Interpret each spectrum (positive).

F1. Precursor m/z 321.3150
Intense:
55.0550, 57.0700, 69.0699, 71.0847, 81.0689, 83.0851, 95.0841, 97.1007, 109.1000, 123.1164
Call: Composition C22H41O+; not identified further. Likely class: Fatty Acyls. Confidence 1.00. Elutes at 8.8 min.
Peak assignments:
- 123.1164: C9H15+
- 97.1007: C7H13+
- 83.0851: C6H11+
- 81.0689: C6H9+
- 71.0847: C5H11+
- 69.0699: C5H9+
- 57.0700: C4H9+
- 55.0550: C4H7+

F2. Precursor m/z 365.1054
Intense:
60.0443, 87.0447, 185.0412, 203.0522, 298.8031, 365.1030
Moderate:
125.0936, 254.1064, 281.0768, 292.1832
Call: Composition C12H22NaO11+; not identified further. Confidence 0.96. Elutes at 5.5 min.
Peak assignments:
- 365.1030: C12H22NaO11+ precursor
- 203.0522: C6H12NaO6+
- 185.0412: C6H10NaO5+
- 125.0936: C6H14NaO+
- 87.0447: C4H7O2+

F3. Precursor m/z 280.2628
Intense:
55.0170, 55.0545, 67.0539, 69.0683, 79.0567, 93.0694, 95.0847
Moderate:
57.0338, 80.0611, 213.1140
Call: Composition C18H34NO+; not identified further. Confidence 0.93. Elutes at 5.2 min.
Peak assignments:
- 95.0847: C7H11+
- 93.0694: C7H9+
- 67.0539: C5H7+
- 57.0338: C3H5O+
- 55.0545: C4H7+
- 55.0170: C3H3O+

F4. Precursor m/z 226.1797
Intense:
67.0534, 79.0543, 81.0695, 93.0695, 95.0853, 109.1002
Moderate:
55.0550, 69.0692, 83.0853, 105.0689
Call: Composition C13H24NO2+; not identified further. Confidence 0.94. Elutes at 7.2 min.
Peak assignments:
- 109.1002: C8H13+
- 105.0689: C8H9+
- 95.0853: C7H11+
- 93.0695: C7H9+
- 83.0853: C6H11+
- 81.0695: C6H9+
- 79.0543: C6H7+
- 69.0692: C5H9+
- 67.0534: C5H7+
- 55.0550: C4H7+

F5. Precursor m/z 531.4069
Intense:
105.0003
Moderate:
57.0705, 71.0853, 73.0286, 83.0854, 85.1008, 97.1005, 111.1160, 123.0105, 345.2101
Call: C30H58O5S, [M+H]+: CCCCCCCCCCCCOC(=O)CCSCCC(=O)OCCCCCCC(O)CCCCC or an isomer (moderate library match). Branching and double-bond position are not determined by this spectrum. Elutes at 10.2 min.
Peak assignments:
- 345.2101: C18H33O4S+
- 123.0105: C3H7O3S+
- 111.1160: C8H15+
- 105.0003: C3H5O2S+
- 97.1005: C7H13+
- 85.1008: C6H13+
- 83.0854: C6H11+
- 73.0286: C3H5O2+
- 71.0853: C5H11+

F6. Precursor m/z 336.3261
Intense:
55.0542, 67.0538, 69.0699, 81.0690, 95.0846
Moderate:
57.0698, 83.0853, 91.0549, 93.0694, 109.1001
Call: Composition C22H42NO+; not identified further. Confidence 1.00. Elutes at 7.9 min.
Peak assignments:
- 95.0846: C7H11+
- 93.0694: C7H9+
- 91.0549: C7H7+
- 83.0853: C6H11+
- 81.0690: C6H9+
- 69.0699: C5H9+
- 67.0538: C5H7+
- 57.0698: C4H9+
- 55.0542: C4H7+

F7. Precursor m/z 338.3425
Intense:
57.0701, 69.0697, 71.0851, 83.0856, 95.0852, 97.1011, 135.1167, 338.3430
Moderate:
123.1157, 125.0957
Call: [M+H]+ of C22H43NO. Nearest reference: FA 22:1 amide; the fit is partial. Elutes at 9.0 min.
Peak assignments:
- 338.3430: C22H44NO+ precursor
- 135.1167: C10H15+
- 125.0957: C8H13O+
- 97.1011: C7H13+
- 95.0852: C7H11+
- 83.0856: C6H11+
- 71.0851: C5H11+
- 69.0697: C5H9+
- 57.0701: C4H9+

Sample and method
Mass spectrometer: 6545 Q-TOF LC/MS
Study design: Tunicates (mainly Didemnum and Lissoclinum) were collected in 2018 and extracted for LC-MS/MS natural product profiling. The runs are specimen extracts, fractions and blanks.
Run details: method: Agilent 6545 Q-TOF LC/MS; run type: blank
Dataset: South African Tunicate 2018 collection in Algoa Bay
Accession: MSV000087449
